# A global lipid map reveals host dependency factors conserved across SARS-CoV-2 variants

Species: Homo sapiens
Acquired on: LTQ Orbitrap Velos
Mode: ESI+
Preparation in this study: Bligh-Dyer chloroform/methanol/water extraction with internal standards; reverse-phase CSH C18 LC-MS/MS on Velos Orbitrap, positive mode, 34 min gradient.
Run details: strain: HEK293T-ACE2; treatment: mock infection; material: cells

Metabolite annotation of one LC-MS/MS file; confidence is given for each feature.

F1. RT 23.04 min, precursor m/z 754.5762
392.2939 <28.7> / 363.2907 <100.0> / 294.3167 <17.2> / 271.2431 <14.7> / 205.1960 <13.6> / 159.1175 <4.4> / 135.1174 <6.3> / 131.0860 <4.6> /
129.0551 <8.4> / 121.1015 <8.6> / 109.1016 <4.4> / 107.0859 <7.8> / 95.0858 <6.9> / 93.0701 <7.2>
Ion formula C43H81NO7P+; adduct and structure open. Likely class: Glycerophospholipids. Estimated probability 1.00.
Assigned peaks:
- 93.0701 C7H9+
- 95.0858 C7H11+
- 107.0859 C8H11+
- 109.1016 C8H13+
- 121.1015 C9H13+
- 129.0551 C6H9O3+
- 131.0860 C10H11+
- 135.1174 C10H15+
- 159.1175 C12H15+
- 205.1960 C15H25+
- 271.2431 C20H31+
- 294.3167 C20H40N+
- 363.2907 C23H39O3+
- 392.2939 C20H43NO4P+

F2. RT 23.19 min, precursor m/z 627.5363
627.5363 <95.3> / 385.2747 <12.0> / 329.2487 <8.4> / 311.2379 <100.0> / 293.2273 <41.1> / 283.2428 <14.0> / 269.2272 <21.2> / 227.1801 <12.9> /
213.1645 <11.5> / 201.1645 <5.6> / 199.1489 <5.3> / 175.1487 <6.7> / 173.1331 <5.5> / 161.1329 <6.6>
Ion formula C41H71O4+; adduct and structure open. Likely class: Glycerolipids. Estimated probability 0.99.
Assigned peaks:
- 161.1329 C12H17+
- 173.1331 C13H17+
- 175.1487 C13H19+
- 199.1489 C15H19+
- 201.1645 C15H21+
- 213.1645 C16H21+
- 227.1801 C17H23+
- 269.2272 C20H29+
- 283.2428 C21H31+
- 293.2273 C22H29+
- 311.2379 C22H31O+
- 329.2487 C22H33O2+
- 385.2747 C25H37O3+
- 627.5363 C41H71O4+ (precursor)

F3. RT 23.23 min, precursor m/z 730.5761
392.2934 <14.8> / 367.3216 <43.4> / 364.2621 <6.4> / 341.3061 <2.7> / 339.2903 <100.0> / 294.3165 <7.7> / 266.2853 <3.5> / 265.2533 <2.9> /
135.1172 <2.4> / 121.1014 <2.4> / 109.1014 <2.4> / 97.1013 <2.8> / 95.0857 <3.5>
Ion formula C41H81NO7P+; adduct and structure open. Likely class: Glycerophospholipids. Estimated probability 0.99.
Assigned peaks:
- 294.3165 C20H40N+
- 339.2903 C21H39O3+
- 364.2621 C18H39NO4P+
- 367.3216 C23H43O3+
- 392.2934 C20H43NO4P+

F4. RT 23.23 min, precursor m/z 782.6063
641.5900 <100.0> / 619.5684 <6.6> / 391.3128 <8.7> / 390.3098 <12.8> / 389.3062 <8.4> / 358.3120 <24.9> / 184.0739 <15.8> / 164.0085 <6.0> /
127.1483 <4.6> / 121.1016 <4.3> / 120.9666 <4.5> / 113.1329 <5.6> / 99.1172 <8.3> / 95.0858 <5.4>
Ion formula C45H85NO7P+; adduct and structure open. Likely class: Glycerophospholipids. Estimated probability 1.00.
Assigned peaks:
- 95.0858 C7H11+
- 99.1172 C7H15+
- 113.1329 C8H17+
- 121.1016 C9H13+
- 127.1483 C9H19+
- 184.0739 C5H15NO4P+
- 358.3120 C24H40NO+
- 389.3062 C25H41O3+
- 619.5684 C40H75O4+
- 641.5900 C43H77O3+

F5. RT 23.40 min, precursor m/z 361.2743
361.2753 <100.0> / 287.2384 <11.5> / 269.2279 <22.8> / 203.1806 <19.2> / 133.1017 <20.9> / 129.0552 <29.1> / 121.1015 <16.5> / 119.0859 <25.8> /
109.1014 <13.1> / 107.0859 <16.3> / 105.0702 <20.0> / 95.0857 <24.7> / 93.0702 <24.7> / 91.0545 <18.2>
Ion formula C23H37O3+; adduct and structure open. Estimated probability 1.00.
Assigned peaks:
- 91.0545 C7H7+
- 93.0702 C7H9+
- 95.0857 C7H11+
- 105.0702 C8H9+
- 107.0859 C8H11+
- 109.1014 C8H13+
- 119.0859 C9H11+
- 121.1015 C9H13+
- 129.0552 C6H9O3+
- 133.1017 C10H13+
- 203.1806 C15H23+
- 269.2279 C20H29+
- 287.2384 C20H31O+
- 361.2753 C23H37O3+ (precursor)

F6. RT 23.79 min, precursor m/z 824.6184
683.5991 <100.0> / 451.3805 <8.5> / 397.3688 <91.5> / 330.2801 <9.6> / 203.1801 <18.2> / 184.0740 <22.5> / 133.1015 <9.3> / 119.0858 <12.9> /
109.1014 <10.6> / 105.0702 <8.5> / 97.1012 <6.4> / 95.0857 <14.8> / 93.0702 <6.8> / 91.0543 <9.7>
Ion formula C47H87NO8P+; adduct and structure open. Likely class: Glycerophospholipids. Estimated probability 1.00.
Assigned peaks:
- 91.0543 C7H7+
- 93.0702 C7H9+
- 95.0857 C7H11+
- 97.1012 C7H13+
- 105.0702 C8H9+
- 109.1014 C8H13+
- 119.0858 C9H11+
- 133.1015 C10H13+
- 184.0740 C5H15NO4P+
- 203.1801 C15H23+
- 330.2801 C22H36NO+
- 397.3688 C25H49O3+
- 451.3805 C28H51O4+
- 683.5991 C45H79O4+

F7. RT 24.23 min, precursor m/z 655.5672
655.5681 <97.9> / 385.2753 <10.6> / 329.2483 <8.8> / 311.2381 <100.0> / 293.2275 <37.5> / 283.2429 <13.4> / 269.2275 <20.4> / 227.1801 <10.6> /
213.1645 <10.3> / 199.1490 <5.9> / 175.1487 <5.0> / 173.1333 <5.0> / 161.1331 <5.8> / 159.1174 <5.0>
Ion formula C43H75O4+; adduct and structure open. Likely class: Glycerolipids. Estimated probability 0.99.
Assigned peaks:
- 159.1174 C12H15+
- 161.1331 C12H17+
- 173.1333 C13H17+
- 175.1487 C13H19+
- 199.1490 C15H19+
- 213.1645 C16H21+
- 227.1801 C17H23+
- 269.2275 C20H29+
- 283.2429 C21H31+
- 293.2275 C22H29+
- 311.2381 C22H31O+
- 329.2483 C22H33O2+
- 385.2753 C25H37O3+
- 655.5681 C43H75O4+ (precursor)

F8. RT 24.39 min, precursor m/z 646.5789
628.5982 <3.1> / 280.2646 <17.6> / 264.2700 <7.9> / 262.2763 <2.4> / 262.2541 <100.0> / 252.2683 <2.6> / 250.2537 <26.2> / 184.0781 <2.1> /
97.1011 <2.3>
[M+H]+ of Cer 41:4;O3, C41H75NO4. Estimated probability 0.92.
Assigned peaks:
- 250.2537 C17H32N+
- 262.2541 C18H32N+
- 264.2700 C18H34N+
- 280.2646 C18H34NO+

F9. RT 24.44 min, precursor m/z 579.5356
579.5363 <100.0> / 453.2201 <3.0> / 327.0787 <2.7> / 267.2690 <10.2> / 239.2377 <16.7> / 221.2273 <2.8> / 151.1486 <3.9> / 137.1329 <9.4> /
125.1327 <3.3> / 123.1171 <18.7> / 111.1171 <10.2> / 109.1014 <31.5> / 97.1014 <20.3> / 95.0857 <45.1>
Ion formula C37H71O4+; adduct and structure open. Estimated probability 1.00.
Assigned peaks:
- 95.0857 C7H11+
- 97.1014 C7H13+
- 109.1014 C8H13+
- 111.1171 C8H15+
- 123.1171 C9H15+
- 125.1327 C9H17+
- 137.1329 C10H17+
- 151.1486 C11H19+
- 221.2273 C16H29+
- 239.2377 C16H31O+
- 267.2690 C18H35O+
- 579.5363 C37H71O4+ (precursor)

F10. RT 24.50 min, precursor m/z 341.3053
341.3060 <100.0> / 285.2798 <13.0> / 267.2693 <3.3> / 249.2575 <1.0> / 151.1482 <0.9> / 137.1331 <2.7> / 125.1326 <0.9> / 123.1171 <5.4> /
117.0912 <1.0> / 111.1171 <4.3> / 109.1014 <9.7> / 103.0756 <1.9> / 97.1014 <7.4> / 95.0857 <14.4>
Ion formula C21H41O3+; adduct and structure open. Estimated probability 1.00.
Assigned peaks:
- 95.0857 C7H11+
- 97.1014 C7H13+
- 103.0756 C5H11O2+
- 109.1014 C8H13+
- 111.1171 C8H15+
- 117.0912 C6H13O2+
- 123.1171 C9H15+
- 125.1326 C9H17+
- 137.1331 C10H17+
- 151.1482 C11H19+
- 249.2575 C18H33+
- 267.2693 C18H35O+
- 285.2798 C18H37O2+
- 341.3060 C21H41O3+ (precursor)

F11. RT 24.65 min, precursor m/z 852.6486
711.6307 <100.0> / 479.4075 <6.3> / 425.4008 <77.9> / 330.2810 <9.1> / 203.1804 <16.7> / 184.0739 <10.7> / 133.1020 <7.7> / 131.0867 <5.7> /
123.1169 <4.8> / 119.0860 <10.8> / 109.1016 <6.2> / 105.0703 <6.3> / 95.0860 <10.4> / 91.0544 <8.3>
Ion formula C49H91NO8P+; adduct and structure open. Likely class: Glycerophospholipids. Estimated probability 0.99.
Assigned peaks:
- 91.0544 C7H7+
- 95.0860 C7H11+
- 105.0703 C8H9+
- 109.1016 C8H13+
- 119.0860 C9H11+
- 123.1169 C9H15+
- 131.0867 C10H11+
- 133.1020 C10H13+
- 184.0739 C5H15NO4P+
- 203.1804 C15H23+
- 330.2810 C22H36NO+
- 425.4008 C27H53O3+
- 711.6307 C47H83O4+

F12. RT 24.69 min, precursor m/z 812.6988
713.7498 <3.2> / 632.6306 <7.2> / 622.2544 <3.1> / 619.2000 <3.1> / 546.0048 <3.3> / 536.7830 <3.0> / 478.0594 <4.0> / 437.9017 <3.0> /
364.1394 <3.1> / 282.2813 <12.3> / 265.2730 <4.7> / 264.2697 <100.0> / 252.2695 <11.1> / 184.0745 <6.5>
Lipid: HexCer 18:1;O2/24:0 (C48H93NO8, [M+H]+).
Assigned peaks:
- 252.2695 C17H34N+
- 264.2697 C18H34N+

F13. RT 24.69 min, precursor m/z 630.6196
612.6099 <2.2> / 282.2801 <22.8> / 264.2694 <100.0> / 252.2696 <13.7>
Likely formula C42H81NO3 ([M+H-H2O]+, ion C42H80NO2+). Likely class: Sphingolipids. Estimated probability 1.00.
Assigned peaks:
- 252.2696 C17H34N+
- 264.2694 C18H34N+
- 282.2801 C18H36NO+

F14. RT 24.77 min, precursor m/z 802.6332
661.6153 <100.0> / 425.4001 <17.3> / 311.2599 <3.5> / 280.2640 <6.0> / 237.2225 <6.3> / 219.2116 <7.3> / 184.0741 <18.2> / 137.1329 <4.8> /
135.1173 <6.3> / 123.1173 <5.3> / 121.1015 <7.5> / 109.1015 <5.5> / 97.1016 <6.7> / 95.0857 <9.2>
Ion formula C45H89NO8P+; adduct and structure open. Estimated probability 1.00.
Assigned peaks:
- 95.0857 C7H11+
- 97.1016 C7H13+
- 109.1015 C8H13+
- 121.1015 C9H13+
- 123.1173 C9H15+
- 135.1173 C10H15+
- 137.1329 C10H17+
- 184.0741 C5H15NO4P+
- 219.2116 C16H27+
- 237.2225 C16H29O+
- 280.2640 C18H34NO+
- 425.4001 C27H53O3+
- 661.6153 C43H81O4+

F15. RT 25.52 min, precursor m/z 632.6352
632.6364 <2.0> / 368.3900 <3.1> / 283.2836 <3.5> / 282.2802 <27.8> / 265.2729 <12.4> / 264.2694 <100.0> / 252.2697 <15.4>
Fragments are those of a ceramide. Mass fits Cer 18:1;O2/24:0, C42H83NO3, as [M+H-H2O]+.
Assigned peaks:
- 252.2697 C17H34N+
- 264.2694 C18H34N+
- 282.2802 C18H36NO+
- 632.6364 C42H82NO2+ (precursor)

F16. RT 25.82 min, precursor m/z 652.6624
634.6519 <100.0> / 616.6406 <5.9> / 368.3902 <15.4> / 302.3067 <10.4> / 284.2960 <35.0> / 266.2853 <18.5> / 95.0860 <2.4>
Lipid Cer 42:0;O2 (C42H85NO3, [M+H]+), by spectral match. Only the total of carbons and double bonds is known. Compound class: ceramide.
Assigned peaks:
- 95.0860 C7H11+
- 266.2853 C18H36N+
- 284.2960 C18H38NO+
- 302.3067 C18H40NO2+
- 368.3902 C24H50NO+
- 616.6406 C42H82NO+
- 634.6519 C42H84NO2+

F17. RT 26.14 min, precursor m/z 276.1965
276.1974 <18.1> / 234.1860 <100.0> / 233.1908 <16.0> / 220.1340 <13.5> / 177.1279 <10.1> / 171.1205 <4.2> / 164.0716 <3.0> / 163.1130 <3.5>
Ion formula C17H26NO2+; adduct and structure open. Estimated probability 0.99.
Assigned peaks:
- 177.1279 C12H17O+
- 220.1340 C13H18NO2+
- 233.1908 C16H25O+
- 234.1860 C15H24NO+
- 276.1974 C17H26NO2+ (precursor)

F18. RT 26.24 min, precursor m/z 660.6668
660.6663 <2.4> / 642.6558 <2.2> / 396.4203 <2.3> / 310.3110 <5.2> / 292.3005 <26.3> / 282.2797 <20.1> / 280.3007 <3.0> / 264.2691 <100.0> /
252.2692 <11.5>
Cer 18:1;O2/26:0, C44H87NO3, [M+H-H2O]+; ceramide by its class-specific fragments.
Assigned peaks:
- 252.2692 C17H34N+
- 264.2691 C18H34N+
- 282.2797 C18H36NO+
- 292.3005 C20H38N+
- 310.3110 C20H40NO+
- 660.6663 C44H86NO2+ (precursor)

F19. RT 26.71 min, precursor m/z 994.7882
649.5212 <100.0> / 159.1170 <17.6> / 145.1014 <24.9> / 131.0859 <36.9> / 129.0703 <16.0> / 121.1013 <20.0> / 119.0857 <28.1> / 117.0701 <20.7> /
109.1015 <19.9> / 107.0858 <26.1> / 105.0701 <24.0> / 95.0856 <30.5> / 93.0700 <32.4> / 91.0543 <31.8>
Best ion formula, uncertain: C65H104NO6+.
Assigned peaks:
- 91.0543 C7H7+
- 93.0700 C7H9+
- 95.0856 C7H11+
- 105.0701 C8H9+
- 107.0858 C8H11+
- 109.1015 C8H13+
- 117.0701 C9H9+
- 119.0857 C9H11+
- 121.1013 C9H13+
- 129.0703 C10H9+
- 131.0859 C10H11+
- 145.1014 C11H13+
- 159.1170 C12H15+
- 649.5212 C43H69O4+

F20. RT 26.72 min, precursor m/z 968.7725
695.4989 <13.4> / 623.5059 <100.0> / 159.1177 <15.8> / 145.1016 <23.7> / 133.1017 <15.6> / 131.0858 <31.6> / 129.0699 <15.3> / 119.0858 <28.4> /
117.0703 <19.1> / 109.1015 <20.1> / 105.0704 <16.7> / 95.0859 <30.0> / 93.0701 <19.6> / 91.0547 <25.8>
TG 60:12, C63H98O6, [M+NH4]+ (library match).
Assigned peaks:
- 91.0547 C7H7+
- 93.0701 C7H9+
- 95.0859 C7H11+
- 105.0704 C8H9+
- 109.1015 C8H13+
- 117.0703 C9H9+
- 119.0858 C9H11+
- 129.0699 C10H9+
- 131.0858 C10H11+
- 133.1017 C10H13+
- 145.1016 C11H13+
- 159.1177 C12H15+
- 623.5059 C41H67O4+

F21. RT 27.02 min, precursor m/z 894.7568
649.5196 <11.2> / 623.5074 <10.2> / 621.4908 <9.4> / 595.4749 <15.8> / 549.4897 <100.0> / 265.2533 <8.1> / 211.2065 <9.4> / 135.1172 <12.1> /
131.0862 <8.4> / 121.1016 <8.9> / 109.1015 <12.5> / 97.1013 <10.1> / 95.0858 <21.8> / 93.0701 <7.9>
triacylglycerol; TG 54:7; C57H96O6; [M+NH4]+. Only the total of carbons and double bonds is known.
Assigned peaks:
- 93.0701 C7H9+
- 95.0858 C7H11+
- 97.1013 C7H13+
- 109.1015 C8H13+
- 121.1016 C9H13+
- 131.0862 C10H11+
- 135.1172 C10H15+
- 211.2065 C14H27O+
- 265.2533 C18H33O+
- 549.4897 C35H65O4+
- 595.4749 C39H63O4+
- 621.4908 C41H65O4+
- 649.5196 C43H69O4+

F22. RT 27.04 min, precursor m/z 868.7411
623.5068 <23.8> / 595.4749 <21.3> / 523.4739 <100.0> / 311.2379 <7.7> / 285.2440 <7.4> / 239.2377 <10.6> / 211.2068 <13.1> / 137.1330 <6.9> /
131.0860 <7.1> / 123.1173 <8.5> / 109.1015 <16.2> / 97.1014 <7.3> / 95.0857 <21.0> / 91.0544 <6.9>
Level 3: TG 52:6 | C55H94O6 | [M+NH4]+. Only the total of carbons and double bonds is known.
Assigned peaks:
- 91.0544 C7H7+
- 95.0857 C7H11+
- 97.1014 C7H13+
- 109.1015 C8H13+
- 123.1173 C9H15+
- 131.0860 C10H11+
- 137.1330 C10H17+
- 211.2068 C14H27O+
- 239.2377 C16H31O+
- 285.2440 C17H33O3+
- 311.2379 C22H31O+
- 523.4739 C33H63O4+
- 595.4749 C39H63O4+
- 623.5068 C41H67O4+

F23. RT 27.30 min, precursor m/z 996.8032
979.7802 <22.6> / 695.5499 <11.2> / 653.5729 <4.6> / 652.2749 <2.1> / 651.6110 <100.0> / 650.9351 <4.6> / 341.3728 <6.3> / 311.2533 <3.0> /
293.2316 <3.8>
Best ion formula, uncertain: C65H106NO6+.
Assigned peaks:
- 651.6110 C45H79O2+
- 653.5729 C40H77O6+
- 695.5499 C44H73NO5+•
- 979.7802 C65H103O6+

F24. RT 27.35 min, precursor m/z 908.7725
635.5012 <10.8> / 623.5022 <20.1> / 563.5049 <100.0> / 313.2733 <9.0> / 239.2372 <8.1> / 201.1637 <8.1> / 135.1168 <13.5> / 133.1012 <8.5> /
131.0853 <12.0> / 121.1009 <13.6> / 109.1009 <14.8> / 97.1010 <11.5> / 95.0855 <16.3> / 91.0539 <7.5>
[M+NH4]+ of TG 55:7, C58H98O6 (rule-based lipid annotation).
Assigned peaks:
- 91.0539 C7H7+
- 95.0855 C7H11+
- 97.1010 C7H13+
- 109.1009 C8H13+
- 121.1009 C9H13+
- 131.0853 C10H11+
- 133.1012 C10H13+
- 135.1168 C10H15+
- 201.1637 C15H21+
- 239.2372 C16H31O+
- 563.5049 C36H67O4+

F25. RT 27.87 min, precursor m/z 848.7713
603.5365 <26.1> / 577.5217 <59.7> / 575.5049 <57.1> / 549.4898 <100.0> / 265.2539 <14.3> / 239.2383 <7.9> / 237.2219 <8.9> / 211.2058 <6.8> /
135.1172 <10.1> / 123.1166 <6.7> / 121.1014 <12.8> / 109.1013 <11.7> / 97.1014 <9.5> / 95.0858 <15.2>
triacylglycerol; TG 50:2; C53H98O6; [M+NH4]+.
Assigned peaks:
- 95.0858 C7H11+
- 97.1014 C7H13+
- 109.1013 C8H13+
- 121.1014 C9H13+
- 123.1166 C9H15+
- 135.1172 C10H15+
- 211.2058 C14H27O+
- 237.2219 C16H29O+
- 239.2383 C16H31O+
- 265.2539 C18H33O+
- 549.4898 C35H65O4+
- 575.5049 C37H67O4+
- 577.5217 C37H69O4+
- 603.5365 C39H71O4+

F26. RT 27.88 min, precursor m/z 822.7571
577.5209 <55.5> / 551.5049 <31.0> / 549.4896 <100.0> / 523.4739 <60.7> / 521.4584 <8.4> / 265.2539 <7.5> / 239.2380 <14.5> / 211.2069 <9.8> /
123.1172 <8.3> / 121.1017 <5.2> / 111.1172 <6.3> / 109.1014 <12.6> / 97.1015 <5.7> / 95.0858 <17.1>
triacylglycerol; TG 48:1; C51H96O6; [M+NH4]+.
Assigned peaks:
- 95.0858 C7H11+
- 97.1015 C7H13+
- 109.1014 C8H13+
- 111.1172 C8H15+
- 121.1017 C9H13+
- 123.1172 C9H15+
- 211.2069 C14H27O+
- 239.2380 C16H31O+
- 265.2539 C18H33O+
- 521.4584 C33H61O4+
- 523.4739 C33H63O4+
- 549.4896 C35H65O4+
- 551.5049 C35H67O4+
- 577.5209 C37H69O4+

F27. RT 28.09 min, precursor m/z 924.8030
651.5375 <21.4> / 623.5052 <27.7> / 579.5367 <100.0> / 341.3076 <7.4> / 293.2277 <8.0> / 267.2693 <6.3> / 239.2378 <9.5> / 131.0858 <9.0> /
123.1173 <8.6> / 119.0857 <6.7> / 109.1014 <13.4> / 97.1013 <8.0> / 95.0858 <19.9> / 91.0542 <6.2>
Lipid: TG 56:6 (C59H102O6, [M+NH4]+).
Assigned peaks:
- 91.0542 C7H7+
- 95.0858 C7H11+
- 97.1013 C7H13+
- 109.1014 C8H13+
- 119.0857 C9H11+
- 123.1173 C9H15+
- 131.0858 C10H11+
- 239.2378 C16H31O+
- 267.2693 C18H35O+
- 293.2277 C22H29+
- 579.5367 C37H71O4+
- 623.5052 C41H67O4+
- 651.5375 C43H71O4+

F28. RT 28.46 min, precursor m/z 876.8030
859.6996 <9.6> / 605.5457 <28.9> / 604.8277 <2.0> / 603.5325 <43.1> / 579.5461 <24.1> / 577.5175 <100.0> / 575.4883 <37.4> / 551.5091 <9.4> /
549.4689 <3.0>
Level 3: TG 52:2 | C55H102O6 | [M+NH4]+.

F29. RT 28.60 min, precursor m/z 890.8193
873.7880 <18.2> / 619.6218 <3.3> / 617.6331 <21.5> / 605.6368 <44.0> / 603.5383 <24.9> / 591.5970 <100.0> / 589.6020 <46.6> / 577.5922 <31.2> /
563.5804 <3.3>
Ion formula C56H108NO6+; adduct and structure open. Likely class: Glycerolipids. Estimated probability 1.00.
Assigned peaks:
- 577.5922 C39H77O2+
- 603.5383 C39H71O4+

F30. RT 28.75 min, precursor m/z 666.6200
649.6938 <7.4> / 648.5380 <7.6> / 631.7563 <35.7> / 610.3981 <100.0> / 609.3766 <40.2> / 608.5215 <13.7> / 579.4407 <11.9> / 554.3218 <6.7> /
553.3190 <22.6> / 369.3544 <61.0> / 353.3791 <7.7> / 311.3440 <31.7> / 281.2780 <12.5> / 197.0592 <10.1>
Fragments are those of a cholesteryl ester. Mass fits CE 18:2, C45H76O2, as [M+NH4]+.
Assigned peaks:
- 353.3791 C24H49O+
